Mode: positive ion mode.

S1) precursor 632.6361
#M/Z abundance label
252.2686 104 C17H34N+
264.2687 1000 C18H34N+
282.2795 162 C18H36NO+
632.6310 66 C42H82NO2+ (precursor)
Which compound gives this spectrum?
Level 3: Cer 18:1;O2/24:0 | C42H83NO3 | [M+H-H2O]+.

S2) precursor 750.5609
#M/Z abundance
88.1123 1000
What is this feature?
Unassigned.

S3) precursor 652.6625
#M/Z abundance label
60.0447 52
266.2849 113 C18H36N+
284.2950 229 C18H38NO+
302.3066 83 C18H40NO2+
368.3899 143 C24H50NO+
616.6381 47 C42H82NO+
634.6501 1000 C42H84NO2+
Which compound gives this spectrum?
C42H85NO3, seen as [M+H]+: Cer 42:0;O2.

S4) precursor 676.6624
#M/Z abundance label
59.0494 134 C3H7O+
175.8245 149
217.0261 141
233.9825 182
252.2683 330 C17H34N+
264.2690 1000 C18H34N+
278.2840 240 C19H36N+
282.2809 211
292.2997 694 C20H38N+
314.1508 204
314.8502 155
620.7410 191
658.6455 298
What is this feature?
Fragments are those of a ceramide. Mass fits Cer 44:2;O2, C44H85NO3, as [M+H]+.

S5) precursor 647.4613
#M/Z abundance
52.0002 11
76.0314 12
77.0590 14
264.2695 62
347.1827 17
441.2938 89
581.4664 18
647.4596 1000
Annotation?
No annotation.

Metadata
Organism: Homo sapiens
Instrument: Thermo Q Exactive Orbitrap
Extract: butanol-methanol (1:1)
Method: positive polarity, reversed-phase C18
Strain: LNCaP AI
Material: LNCaP AI cells
Run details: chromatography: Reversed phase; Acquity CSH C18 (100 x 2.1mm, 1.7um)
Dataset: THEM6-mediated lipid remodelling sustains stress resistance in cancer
